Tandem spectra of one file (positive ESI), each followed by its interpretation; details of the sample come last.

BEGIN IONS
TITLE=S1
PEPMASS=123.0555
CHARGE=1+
78.0339 9 C5H4N+ (loss of CH3NO)
79.0379 1
80.0494 19 C5H6N+ (loss of HNCO)
81.0524 2
96.0445 5 C5H6NO+ (loss of HCN)
105.0443 1 C6H5N2+ (loss of H2O)
106.0290 3 C6H4NO+ (loss of NH3)
123.0553 100 precursor
END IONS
Best structure, with high confidence: Nicotinamide, NC(=O)c1cccnc1 (C6H6N2O, [M+H]+). Class: Pyridines and derivatives. Confidence 0.91. It comes off at 0.9 min. Collision energy 15.
Candidates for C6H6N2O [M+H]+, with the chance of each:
- Nicotinamide, NC(=O)c1cccnc1 (91%)
- none of these (9%)

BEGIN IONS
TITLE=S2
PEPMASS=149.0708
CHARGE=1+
77.0372 6
81.0230 6
89.9435 6
94.0648 38 C6H8N+ (loss of C2HNO)
95.0679 12
105.0421 13
106.0522 29 C6H6N2+•
106.0645 34 C7H8N+ (loss of HNCO)
107.0678 13
120.0812 22
121.0760 42 C7H9N2+ (loss of CO)
128.0170 10
134.0472 100 C7H6N2O+•
149.0699 63 precursor
END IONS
C8H9N2O+; most likely C8H8N2O as [M+H]+. No structure assigned. Confidence 0.95. It comes off at 3.5 min. Collision energy 15.
Candidates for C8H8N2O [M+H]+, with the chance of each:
- 5-methyl-1,3-dihydrobenzimidazol-2-one, Cc1ccc2[nH]c(=O)[nH]c2c1 (50%)
- 4-methyl-1,3-dihydrobenzimidazol-2-one, Cc1cccc2[nH]c(=O)[nH]c12 (9%)
- none of these (41%)

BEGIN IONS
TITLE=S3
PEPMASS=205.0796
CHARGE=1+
106.0654 12 C7H8N+ (loss of C4H5NS)
131.0608 10 C8H7N2+ (loss of C3H6S)
163.0323 45 C8H7N2S+ (loss of C3H6)
164.0403 100 C8H8N2S+•
165.0434 12
166.0363 5
END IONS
C11H13N2S+; most likely C11H12N2S as [M+H]+. No structure assigned. Confidence 0.98. It comes off at 3.7 min. Collision energy 15.
Candidates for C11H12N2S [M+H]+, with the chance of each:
- 6-methyl-2-prop-2-enylsulfanyl-1H-benzimidazole, C=CCSc1nc2ccc(C)cc2[nH]1 (38%)
- 4-methyl-2-prop-2-enylsulfanyl-1H-benzimidazole, C=CCSc1nc2c(C)cccc2[nH]1 (4%)
- none of these (58%)

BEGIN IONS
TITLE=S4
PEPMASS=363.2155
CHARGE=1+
67.0376 17
79.0544 20 C6H7+
91.0536 30 C7H7+
97.0649 19 C6H9O+
105.0705 74 C8H9+
117.0698 26 C9H9+
119.0861 37 C9H11+
121.0648 100 C8H9O+
123.0802 56 C8H11O+
129.0680 19
131.0850 38 C10H11+
133.1016 28 C10H13+
135.0802 25 C9H11O+
141.0695 18 C11H9+
142.0779 21 C11H10+•
143.0851 40 C11H11+
145.1014 54 C11H13+
147.1161 18 C11H15+
155.0858 24 C12H11+
157.1014 28 C12H13+
159.1175 44 C12H15+
161.0960 27 C11H13O+
169.1014 23 C13H13+ (loss of C8H18O5)
281.1897 47 C20H25O+ (loss of CH6O4)
299.2001 23 C20H27O2+ (loss of CH2O2 + H2O)
309.1832 44 C21H25O2+ (loss of 3 H2O)
345.2055 50 C21H29O4+ (loss of H2O)
363.2160 19 precursor
END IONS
C21H31O5+; most likely C21H30O5 as [M+H]+. No structure assigned. Class: Steroids and steroid derivatives. Confidence 0.95. It comes off at 6.8 min. Collision energy 15.
Candidates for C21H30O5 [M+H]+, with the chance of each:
- Hydrocortisone, CC12CCC(=O)C=C1CCC1C2C(O)CC2(C)C1CCC2(O)C(=O)CO (13%)
- 6-Hydroxycorticosterone, CC12CCC(=O)C=C1C(O)CC1C2C(O)CC2(C)C(C(=O)CO)CCC12 (7%)
- CC12CCC(=O)C=C1CCC1C2C(O)CC2(C=O)C(C(O)CO)CCC12 (6%)
- CC12CCC(=O)C=C1CCC1C2C(O)CC2(C)C(C(=O)C(O)O)CCC12 (5%)
- none of these (69%)

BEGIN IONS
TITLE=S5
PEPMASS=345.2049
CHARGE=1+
91.0541 17 C7H7+
105.0695 22 C8H9+
107.0856 12 C8H11+
117.0708 22 C9H9+
119.0852 21 C9H11+
121.0635 26
128.0620 15 C10H8+•
129.0699 14 C10H9+
131.0862 21 C10H11+
143.0863 26 C11H11+
145.1024 34
147.0802 18 C10H11O+ (loss of C11H18O3)
149.0974 15
155.0858 28 C12H11+ (loss of C9H18O4)
157.1009 18 C12H13+ (loss of C9H16O4)
163.1111 16 C11H15O+ (loss of C10H14O3)
173.0961 62 C12H13O+ (loss of C9H16O3)
179.0843 12
183.1163 21 C14H15+ (loss of C7H14O4)
195.1166 25 C15H15+ (loss of C6H14O4)
197.1265 13
199.1112 17 C14H15O+ (loss of C7H14O3)
209.1327 23 C16H17+ (loss of C5H12O4)
227.1406 17
242.1646 32
269.1550 15 C18H21O2+ (loss of C3H8O2)
301.1815 14 C19H25O3+ (loss of C2H4O)
345.2049 100 precursor
END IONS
Composition C21H29O4+; not identified further. Class: Steroids and steroid derivatives. Confidence 1.00. It comes off at 6.9 min. Collision energy 15.
Candidates, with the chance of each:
- Hydrocortisone, CC12CCC(=O)C=C1CCC1C2C(O)CC2(C)C1CCC2(O)C(=O)CO as [M+H-H2O]+ (30%)
- CC(=O)C1(O)CCC2C3CC(O)C4=CC(=O)CCC4(C)C3C(O)CC21C as [M+H-H2O]+ (17%)
- CC(=O)C1C(O)C(O)C2C3CCC4=CC(=O)CCC4(C)C3C(O)CC12C as [M+H-H2O]+ (11%)
- Anecortave, CC12CCC(=O)C=C1CCC1C2=CCC2(C)C1CCC2(O)C(=O)CO as [M+H]+ (8%)
- CC1=CC2C(CCC3(C)C2CCC3(O)C(=O)O)C2(C)CCC(=O)C=C12 as [M+H]+ (5%)
- none of these (29%)

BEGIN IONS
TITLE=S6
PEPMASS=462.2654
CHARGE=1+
91.0538 18 C7H7+
108.0117 15
119.0853 18 C9H11+
126.0219 100 C2H8NO3S+
131.0844 17
133.1007 17 C10H13+
143.0851 18 C11H11+
145.1008 43 C11H13+
157.1005 34 C12H13+
159.1160 33 C12H15+
171.1151 26
183.1163 21 C14H15+
185.1313 44
197.1323 18 C15H17+
199.1485 35 C15H19+
208.0638 25 C7H14NO4S+
209.1322 56 C16H17+
211.1474 21 C16H19+
213.1639 24 C16H21+
225.1633 18 C17H21+
227.1425 39 C16H19O+
227.1797 21 C17H23+
309.2571 15
319.2407 54 C24H31+ (loss of C2H9NO4S)
320.2458 17
337.2527 95 C24H33O+ (loss of C2H7NO3S)
338.2533 26
462.2655 83 precursor
END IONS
Level 3: related to the [M+H-H2O]+ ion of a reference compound, CC(CCC(=O)NCCS(=O)(=O)O)C1CCC2C3CCC4CCCCC4(C)C3CC(O)C12C, with -H4 (-4.0313 Da). Ion formula C26H40NO4S+. The link is tentative. It comes off at 7.4 min. Collision energy 15.

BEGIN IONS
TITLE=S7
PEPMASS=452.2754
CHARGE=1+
98.9836 4 H4O4P+
107.0850 4 C8H11+
280.2617 11
281.2648 5
311.2568 100 C19H35O3+ (loss of C2H8NO4P)
312.2610 22
313.2627 4
END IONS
Fragments are those of a lysophosphatidylethanolamine. Mass fits LPE 16:1, C21H42NO7P, as [M+H]+. It comes off at 8.4 min. Collision energy 15.

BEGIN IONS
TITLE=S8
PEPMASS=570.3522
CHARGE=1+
86.0968 10 C5H12N+
124.9998 10 C2H6O4P+
184.0729 100 C5H15NO4P+
185.0770 8
END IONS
Composition C30H53NO7P+; not identified further. Class: Glycerophospholipids. Confidence 1.00. It comes off at 8.7 min. Collision energy 15.

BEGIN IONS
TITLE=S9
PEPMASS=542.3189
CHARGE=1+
81.0703 7 C6H9+
86.0966 13 C5H12N+
98.9852 5
104.1074 21 C5H14NO+
105.1116 7
125.0000 12
184.0724 100
284.2647 6
337.2766 10
341.3230 22
357.1854 16
357.1932 5
483.2458 100 C23H41NaO7P+ (loss of C3H9N)
484.2476 30
485.2473 6
542.3204 27 precursor
END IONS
Composition C26H50NNaO7P+; not identified further. Class: Glycerophospholipids. Confidence 0.97. It comes off at 8.7 min. Collision energy 15.

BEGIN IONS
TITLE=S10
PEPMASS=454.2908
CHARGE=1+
81.0692 4 C6H9+
95.0849 8 C7H11+
133.0836 7
159.1175 5 C12H15+
184.0726 9 C5H15NO4P+
222.7596 5
282.2776 11 C18H36NO+ (loss of C3H9O6P)
282.2853 7
313.2724 100 C19H37O3+ (loss of C2H8NO4P)
314.2641 4
314.2768 22
END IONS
Composition C21H45NO7P+; not identified further. Confidence 1.00. It comes off at 9.0 min. Collision energy 15.

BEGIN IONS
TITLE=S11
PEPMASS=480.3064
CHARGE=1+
86.0967 13 C5H12N+
98.9848 12 H4O4P+
104.1074 70 C5H14NO+
125.0001 39 C2H6O4P+
166.0624 8 C5H13NO3P+
184.0733 47 C5H15NO4P+
308.2932 16 C20H38NO+ (loss of C3H9O6P)
339.2882 100 C21H39O3+ (loss of C2H8NO4P)
340.2915 25
END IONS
Composition C23H47NO7P+; not identified further. Class: Glycerophospholipids. Confidence 1.00. It comes off at 9.1 min. Collision energy 15.

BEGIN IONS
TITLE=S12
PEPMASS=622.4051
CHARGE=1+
86.0963 11 C5H12N+
125.0008 9 C2H6O4P+
184.0733 100 C5H15NO4P+
185.0772 7
622.4055 23 precursor
END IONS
C31H61NO9P+; most likely C31H61NO9P as [M]+. No structure assigned. Class: Glycerophospholipids. Confidence 0.95. It comes off at 9.8 min. Collision energy 15.

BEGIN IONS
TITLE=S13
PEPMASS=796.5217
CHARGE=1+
86.0973 3 C5H12N+
184.0726 4
575.5001 4
613.4611 3
737.4370 18
737.4503 41 C39H71KO8P+ (loss of C3H9N)
738.4520 20
739.4483 10
796.5213 100 precursor
END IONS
Lipid PC 34:2 (C42H80NO8P, [M+K]+); chains and positions are not fixed. This ion alone may not settle the call. Confidence 0.90. It comes off at 10.3 min. Collision energy 15.

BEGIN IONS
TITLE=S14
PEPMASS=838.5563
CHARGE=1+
86.0965 12 C5H12N+
125.0033 5
184.0733 100 C5H15NO4P+
186.0788 5
805.5515 4
820.5433 5
836.6017 6
838.5504 4 precursor
END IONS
Composition C46H81NO10P+; not identified further. Class: Glycerophospholipids. Confidence 0.97. It comes off at 10.9 min. Collision energy 15.

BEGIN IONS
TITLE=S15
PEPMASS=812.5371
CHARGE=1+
86.0959 15 C5H12N+
146.9819 13 C2H5NaO4P+
184.0736 100
304.0888 7
304.0949 5
344.9670 6
431.3057 5
441.2368 7
541.3854 43
542.3842 11
548.7681 5
611.4627 14
629.4684 22
629.4827 5
630.4723 9
665.3771 16
665.3882 7
666.3772 7
667.3792 5
724.4445 27
725.4415 6 C37H67NaO10P+ (loss of C5H13N)
725.4564 7
753.4518 8
753.4656 7 C39H71NaO10P+ (loss of C3H9N)
754.4686 7 C38H70NNaO10P+ (loss of C4H10)
795.5359 7
796.5352 12
812.5381 32 precursor
END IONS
Composition C42H80NNaO10P+; not identified further. Class: Glycerophospholipids. This ion alone may not settle the call. Confidence 0.92. It comes off at 11.0 min. Collision energy 15.

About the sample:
Instrument: Waters SYNAPT G2-S
